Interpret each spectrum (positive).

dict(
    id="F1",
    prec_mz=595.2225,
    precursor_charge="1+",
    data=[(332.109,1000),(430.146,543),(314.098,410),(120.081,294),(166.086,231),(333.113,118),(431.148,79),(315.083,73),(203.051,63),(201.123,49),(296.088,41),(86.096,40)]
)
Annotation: Fragments: 166.086 C9H12NO2+, 120.081 C8H10N+. C32H33F2N2O7+ fits the precursor and fragments; [M+H]+ of C32H32F2N2O7. Structure not assigned. Eluted at 0.5 min.

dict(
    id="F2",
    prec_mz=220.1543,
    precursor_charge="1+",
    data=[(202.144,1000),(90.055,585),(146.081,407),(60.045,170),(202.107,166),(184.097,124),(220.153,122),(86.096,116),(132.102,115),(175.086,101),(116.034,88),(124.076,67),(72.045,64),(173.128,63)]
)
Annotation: Fragment formulas: 202.144 C10H20NO3+, 146.081 C6H12NO3+, 90.055 C3H8NO2+, 60.045 C2H6NO+. Likely formula C10H21NO4 ([M+H]+, ion C10H22NO4+). Eluted at 0.5 min.

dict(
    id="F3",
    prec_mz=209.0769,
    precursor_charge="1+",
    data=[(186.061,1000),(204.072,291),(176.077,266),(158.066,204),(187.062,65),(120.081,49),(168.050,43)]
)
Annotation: No annotation. Eluted at 0.6 min.

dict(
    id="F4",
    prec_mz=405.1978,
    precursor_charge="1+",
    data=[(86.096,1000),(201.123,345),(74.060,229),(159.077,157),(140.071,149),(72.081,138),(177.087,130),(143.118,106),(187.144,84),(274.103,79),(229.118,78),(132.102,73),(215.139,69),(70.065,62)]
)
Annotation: Likely formula C16H28N4O8 ([M+H]+, ion C16H29N4O8+). Eluted at 0.6 min.

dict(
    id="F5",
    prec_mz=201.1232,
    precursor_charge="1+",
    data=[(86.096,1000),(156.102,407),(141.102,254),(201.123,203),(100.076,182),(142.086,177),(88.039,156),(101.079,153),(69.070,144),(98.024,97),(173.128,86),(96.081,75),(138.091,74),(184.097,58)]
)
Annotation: Peaks explained: 156.102 C8H14NO2+, 141.102 C7H13N2O+, 86.096 C5H12N+. The ion is C9H17N2O3+. Co-elutes with F4, which gives this ion as a fragment: possibly formed in the source. Eluted at 0.6 min.

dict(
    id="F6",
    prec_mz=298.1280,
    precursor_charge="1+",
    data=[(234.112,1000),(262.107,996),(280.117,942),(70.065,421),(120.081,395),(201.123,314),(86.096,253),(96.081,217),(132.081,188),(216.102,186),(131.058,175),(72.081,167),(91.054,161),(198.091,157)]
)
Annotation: Fragment formulas: 280.117 C14H18NO5+, 262.107 C14H16NO4+, 234.112 C13H16NO3+. Likely formula C14H19NO6 ([M+H]+, ion C14H20NO6+). Eluted at 0.6 min.
Candidates for C14H19NO6 [M+H]+, with the chance of each: O=C(O)C(Cc1ccccc1)NCC1(O)OCC(O)C1O 25% | O=C(O)C(Cc1ccccc1)NCC(=O)C(O)C(O)CO 9% | none of these 66%

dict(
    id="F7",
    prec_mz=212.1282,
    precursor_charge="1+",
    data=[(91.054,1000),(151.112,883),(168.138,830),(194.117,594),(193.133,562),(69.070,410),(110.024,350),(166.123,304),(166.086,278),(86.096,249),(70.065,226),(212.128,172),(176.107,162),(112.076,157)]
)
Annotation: Fragments: 168.138 C10H18NO+, 151.112 C10H15O+, 91.054 C7H7+. The ion is C11H18NO3+. Eluted at 0.6 min.

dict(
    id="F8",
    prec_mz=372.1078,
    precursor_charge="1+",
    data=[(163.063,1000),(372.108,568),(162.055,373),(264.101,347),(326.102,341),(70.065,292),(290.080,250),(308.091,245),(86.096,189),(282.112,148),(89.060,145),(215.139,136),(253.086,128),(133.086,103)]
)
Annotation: Main product ions: 264.101 C17H14NO2+, 162.055 C9H8NO2+. Formula C19H17NO7 ([M+H]+), rings plus double bonds: 12. No structure assigned. Eluted at 0.6 min.

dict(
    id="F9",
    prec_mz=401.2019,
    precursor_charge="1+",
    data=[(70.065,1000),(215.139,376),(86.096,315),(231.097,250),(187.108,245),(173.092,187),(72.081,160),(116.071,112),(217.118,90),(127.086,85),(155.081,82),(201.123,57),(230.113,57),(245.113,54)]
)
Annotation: Assigned ions: 231.097 C9H15N2O5+, 215.139 C10H19N2O3+, 187.108 C8H15N2O3+, 173.092 C7H13N2O3+, 86.096 C5H12N+, 70.065 C4H8N+. Likely formula C17H28N4O7 ([M+H]+, ion C17H29N4O7+). Eluted at 0.6 min.

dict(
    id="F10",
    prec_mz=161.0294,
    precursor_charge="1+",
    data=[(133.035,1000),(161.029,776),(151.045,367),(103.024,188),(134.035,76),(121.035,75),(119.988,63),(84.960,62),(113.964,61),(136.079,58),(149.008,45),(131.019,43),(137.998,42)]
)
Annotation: Unknown. Eluted at 0.6 min.

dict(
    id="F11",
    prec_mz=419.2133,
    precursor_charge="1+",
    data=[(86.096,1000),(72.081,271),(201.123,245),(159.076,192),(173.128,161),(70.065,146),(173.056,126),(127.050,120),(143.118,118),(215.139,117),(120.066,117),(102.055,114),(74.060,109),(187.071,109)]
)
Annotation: Fragment formulas: 201.123 C9H17N2O3+, 159.076 C6H11N2O3+, 86.096 C5H12N+, 72.081 C4H10N+. Likely formula C17H30N4O8 ([M+H]+, ion C17H31N4O8+). Eluted at 0.6 min.

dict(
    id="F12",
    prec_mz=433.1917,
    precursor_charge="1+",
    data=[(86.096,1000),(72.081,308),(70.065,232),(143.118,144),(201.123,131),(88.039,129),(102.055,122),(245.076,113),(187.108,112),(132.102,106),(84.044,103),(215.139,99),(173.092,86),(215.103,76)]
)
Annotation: Fragment formulas: 86.096 C5H12N+, 72.081 C4H10N+. Likely formula C17H28N4O9 ([M+H]+, ion C17H29N4O9+). Eluted at 0.7 min.

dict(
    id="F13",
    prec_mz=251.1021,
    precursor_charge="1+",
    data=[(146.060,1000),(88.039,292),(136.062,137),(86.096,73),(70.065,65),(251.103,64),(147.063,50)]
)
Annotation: Fragments: 146.060 C9H8NO+, 88.039 C3H6NO2+, 70.065 C4H8N+. Likely formula C12H14N2O4 ([M+H]+, ion C12H15N2O4+). Eluted at 0.7 min.
Candidates for C12H14N2O4 [M+H]+, with the chance of each: COC(=O)C(N)CC1(O)C(=O)Nc2ccccc21 (in silico) 10% | none of these 90%

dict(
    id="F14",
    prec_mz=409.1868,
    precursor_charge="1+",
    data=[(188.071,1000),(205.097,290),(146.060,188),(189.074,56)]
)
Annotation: Fragment formulas: 205.097 C11H13N2O2+, 188.071 C11H10NO2+. The ion is C22H25N4O4+. Eluted at 0.7 min.
Candidates for C11H12N2O2 [2M+H]+, with the chance of each: Tryptophan, NC(Cc1c[nH]c2ccccc12)C(=O)O 30% | none of these 70%

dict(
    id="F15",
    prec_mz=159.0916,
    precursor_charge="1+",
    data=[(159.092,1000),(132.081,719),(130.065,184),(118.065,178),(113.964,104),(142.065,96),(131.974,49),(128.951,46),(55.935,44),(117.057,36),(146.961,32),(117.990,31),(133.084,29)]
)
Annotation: The ion is C10H11N2+. Eluted at 0.7 min.

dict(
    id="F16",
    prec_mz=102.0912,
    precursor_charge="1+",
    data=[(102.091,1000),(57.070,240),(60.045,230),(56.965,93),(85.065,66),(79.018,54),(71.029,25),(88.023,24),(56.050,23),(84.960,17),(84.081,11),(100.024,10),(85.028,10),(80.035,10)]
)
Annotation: Main product ions: 85.065 C5H9O+, 60.045 C2H6NO+, 57.070 C4H9+. The ion is C5H12NO+. Eluted at 0.7 min.

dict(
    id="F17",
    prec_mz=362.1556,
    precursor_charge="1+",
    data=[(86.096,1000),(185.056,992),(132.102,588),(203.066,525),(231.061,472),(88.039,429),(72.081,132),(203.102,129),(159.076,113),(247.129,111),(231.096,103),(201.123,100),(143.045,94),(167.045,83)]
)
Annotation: Assigned ions: 231.061 C8H11N2O6+, 203.066 C7H11N2O5+, 185.056 C7H9N2O4+, 132.102 C6H14NO2+, 88.039 C3H6NO2+, 86.096 C5H12N+. Likely formula C14H23N3O8 ([M+H]+, ion C14H24N3O8+). Eluted at 0.8 min.
Candidates for C14H23N3O8 [M+H]+, with the chance of each: Asp-Asp-Leu, CC(C)CC(NC(=O)C(CC(=O)O)NC(=O)C(N)CC(=O)O)C(=O)O 14% | Asp-Asp-Ile, CCC(C)C(NC(=O)C(CC(=O)O)NC(=O)C(N)CC(=O)O)C(=O)O 13% | none of these 73%

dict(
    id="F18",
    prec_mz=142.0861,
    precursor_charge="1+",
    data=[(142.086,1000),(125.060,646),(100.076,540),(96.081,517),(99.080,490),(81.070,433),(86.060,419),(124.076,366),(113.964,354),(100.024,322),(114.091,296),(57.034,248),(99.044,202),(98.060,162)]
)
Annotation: Fragment formulas: 125.060 C7H9O2+, 100.076 C5H10NO+, 99.080 C6H11O+, 96.081 C6H10N+. The ion is C7H12NO2+. Possibly formed in the source. Eluted at 0.8 min.

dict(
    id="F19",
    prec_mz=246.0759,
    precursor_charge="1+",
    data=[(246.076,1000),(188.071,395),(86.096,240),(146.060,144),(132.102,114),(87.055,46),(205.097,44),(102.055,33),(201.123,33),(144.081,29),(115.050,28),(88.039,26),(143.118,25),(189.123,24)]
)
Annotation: Peaks explained: 188.071 C11H10NO2+, 146.060 C9H8NO+. Best ion formula, uncertain: C13H12NO4+. Eluted at 0.8 min.

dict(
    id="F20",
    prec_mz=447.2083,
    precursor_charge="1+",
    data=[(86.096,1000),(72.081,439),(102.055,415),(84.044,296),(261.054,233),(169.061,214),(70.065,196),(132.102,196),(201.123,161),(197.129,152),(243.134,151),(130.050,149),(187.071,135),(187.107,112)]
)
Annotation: Fragment formulas: 102.055 C4H8NO2+, 86.096 C5H12N+, 72.081 C4H10N+. Likely formula C18H30N4O9 ([M+H]+, ion C18H31N4O9+). Eluted at 0.9 min.

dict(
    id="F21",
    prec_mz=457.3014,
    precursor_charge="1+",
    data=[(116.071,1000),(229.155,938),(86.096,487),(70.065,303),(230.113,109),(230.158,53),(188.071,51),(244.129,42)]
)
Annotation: Main product ions: 230.113 C9H16N3O4+, 229.155 C11H21N2O3+, 188.071 C11H10NO2+, 116.071 C5H10NO2+, 86.096 C5H12N+, 70.065 C4H8N+. The ion is C22H41N4O6+. Eluted at 0.9 min.

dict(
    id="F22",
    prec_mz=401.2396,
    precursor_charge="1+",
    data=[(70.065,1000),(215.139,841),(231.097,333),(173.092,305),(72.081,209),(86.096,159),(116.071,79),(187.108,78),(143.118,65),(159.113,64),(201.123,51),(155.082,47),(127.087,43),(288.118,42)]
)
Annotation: Assigned ions: 231.097 C9H15N2O5+, 215.139 C10H19N2O3+, 173.092 C7H13N2O3+, 70.065 C4H8N+. Likely formula C18H32N4O6 ([M+H]+, ion C18H33N4O6+). Eluted at 0.9 min.
Candidates for C18H32N4O6 [M+H]+, with the chance of each: CC(C)C(N)C(=O)NC(CO)C(=O)N1CCCC1C(=O)NC(C(=O)O)C(C)C (in silico) 7% | CC(C)C(NC(=O)C1CCCN1C(=O)C(NC(=O)C(N)CO)C(C)C)C(=O)O (in silico) 4% | none of these 89%

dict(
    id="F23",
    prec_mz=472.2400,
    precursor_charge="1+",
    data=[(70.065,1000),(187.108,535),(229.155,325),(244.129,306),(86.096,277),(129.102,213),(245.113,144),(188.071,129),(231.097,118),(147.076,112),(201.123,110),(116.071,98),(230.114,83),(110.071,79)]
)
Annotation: Assigned ions: 187.108 C8H15N2O3+, 70.065 C4H8N+. Likely formula C20H33N5O8 ([M+H]+, ion C20H34N5O8+). Eluted at 1.0 min.

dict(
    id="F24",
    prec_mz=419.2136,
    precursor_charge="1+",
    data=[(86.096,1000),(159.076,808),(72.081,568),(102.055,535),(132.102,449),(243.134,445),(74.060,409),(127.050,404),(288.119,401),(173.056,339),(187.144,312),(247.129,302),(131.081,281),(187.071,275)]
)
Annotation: Likely formula C17H30N4O8 ([M+H]+, ion C17H31N4O8+). Eluted at 1.0 min.

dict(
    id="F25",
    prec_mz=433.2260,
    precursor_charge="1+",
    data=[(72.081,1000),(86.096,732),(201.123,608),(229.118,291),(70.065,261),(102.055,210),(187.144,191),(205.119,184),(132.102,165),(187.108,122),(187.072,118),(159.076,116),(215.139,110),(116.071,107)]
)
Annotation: Fragments: 229.118 C10H17N2O4+, 201.123 C9H17N2O3+, 86.096 C5H12N+, 72.081 C4H10N+. Likely formula C18H32N4O8 ([M+H]+, ion C18H33N4O8+). Likely class: Polypeptides. Eluted at 1.1 min.
Candidates for C18H32N4O8 [M+H]+, with the chance of each: Asp-Leu-Val-Ser, CC(C)CC(NC(=O)C(N)CC(=O)O)C(=O)NC(C(=O)NC(CO)C(=O)O)C(C)C 8% | CC(C)CC(NC(=O)C(CC(=O)O)NC(=O)C(N)C(C)C)C(=O)NC(CO)C(=O)O (in silico) 3% | none of these 89%

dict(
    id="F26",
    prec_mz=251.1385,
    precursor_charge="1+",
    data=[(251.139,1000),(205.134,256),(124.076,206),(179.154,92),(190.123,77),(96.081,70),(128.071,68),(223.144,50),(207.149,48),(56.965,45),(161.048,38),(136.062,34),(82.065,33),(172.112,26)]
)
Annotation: Fragments: 205.134 C12H17N2O+, 190.123 C12H16NO+, 179.154 C11H19N2+, 124.076 C7H10NO+. The ion is C13H19N2O3+. Eluted at 1.2 min.

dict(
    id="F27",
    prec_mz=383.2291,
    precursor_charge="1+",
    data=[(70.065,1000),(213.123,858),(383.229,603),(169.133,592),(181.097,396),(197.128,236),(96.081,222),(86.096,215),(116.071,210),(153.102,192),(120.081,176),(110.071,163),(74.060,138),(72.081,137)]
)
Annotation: Likely formula C18H30N4O5 ([M+H]+, ion C18H31N4O5+). Eluted at 1.3 min.

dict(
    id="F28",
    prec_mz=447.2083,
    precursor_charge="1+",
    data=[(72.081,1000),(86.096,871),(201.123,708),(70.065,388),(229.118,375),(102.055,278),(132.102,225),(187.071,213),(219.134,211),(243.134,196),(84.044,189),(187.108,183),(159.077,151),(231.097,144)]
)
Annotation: Main product ions: 201.123 C9H17N2O3+, 86.096 C5H12N+, 72.081 C4H10N+. Likely formula C18H30N4O9 ([M+H]+, ion C18H31N4O9+). Eluted at 1.3 min.

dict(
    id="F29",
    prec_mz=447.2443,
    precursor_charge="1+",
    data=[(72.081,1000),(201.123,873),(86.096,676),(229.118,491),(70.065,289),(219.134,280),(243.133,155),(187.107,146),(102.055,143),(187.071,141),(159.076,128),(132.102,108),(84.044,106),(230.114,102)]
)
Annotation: Fragments: 201.123 C9H17N2O3+, 72.081 C4H10N+. Likely formula C19H34N4O8 ([M+H]+, ion C19H35N4O8+). Likely class: Polypeptides. Eluted at 1.3 min.
Candidates for C19H34N4O8 [M+H]+, with the chance of each: CCC(C)C(NC(=O)C(CCC(=O)O)NC(=O)C(N)C(C)C)C(=O)NC(CO)C(=O)O (in silico) 16% | none of these 84%

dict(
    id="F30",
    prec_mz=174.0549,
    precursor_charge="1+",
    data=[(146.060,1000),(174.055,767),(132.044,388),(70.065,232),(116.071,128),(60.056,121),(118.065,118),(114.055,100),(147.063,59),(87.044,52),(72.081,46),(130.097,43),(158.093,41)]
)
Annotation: Main product ions: 146.060 C9H8NO+, 132.044 C8H6NO+, 118.065 C8H8N+. The ion is C10H8NO2+. Eluted at 1.3 min.
Candidates, with the chance of each: N-Phenylmaleimide, O=C1C=CC(=O)N1c1ccccc1 as [M+H]+ 9% | (2-oxo-2,3-dihydro-1H-indol-3-yl)acetic acid, O=C(O)CC1C(O)=Nc2ccccc21 as [M+H-H2O]+ 6% | none of these 85%

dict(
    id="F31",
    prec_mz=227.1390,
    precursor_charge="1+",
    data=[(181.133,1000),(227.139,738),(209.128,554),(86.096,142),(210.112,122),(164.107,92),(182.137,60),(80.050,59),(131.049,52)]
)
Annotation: Peaks explained: 209.128 C11H17N2O2+, 181.133 C10H17N2O+, 86.096 C5H12N+. The ion is C11H19N2O3+. Eluted at 1.4 min.

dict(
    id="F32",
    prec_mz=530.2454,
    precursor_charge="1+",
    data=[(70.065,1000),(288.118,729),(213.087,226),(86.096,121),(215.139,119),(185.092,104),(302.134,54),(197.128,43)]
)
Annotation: Peaks explained: 288.118 C11H18N3O6+, 213.087 C9H13N2O4+, 86.096 C5H12N+, 70.065 C4H8N+. Likely formula C22H35N5O10 ([M+H]+, ion C22H36N5O10+). Eluted at 1.4 min.

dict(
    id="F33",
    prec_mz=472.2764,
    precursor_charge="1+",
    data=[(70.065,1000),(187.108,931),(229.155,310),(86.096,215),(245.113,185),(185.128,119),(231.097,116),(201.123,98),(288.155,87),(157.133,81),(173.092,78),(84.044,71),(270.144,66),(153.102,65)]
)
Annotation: Assigned ions: 229.155 C11H21N2O3+, 187.108 C8H15N2O3+, 70.065 C4H8N+. Likely formula C21H37N5O7 ([M+H]+, ion C21H38N5O7+). Eluted at 1.4 min.

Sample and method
Source given for the study: environmental samples
Instrument: Q Exactive
Preparation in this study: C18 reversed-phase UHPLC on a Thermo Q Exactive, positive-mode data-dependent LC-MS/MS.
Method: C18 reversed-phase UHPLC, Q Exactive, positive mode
Title: EMP 500 Metabolomics
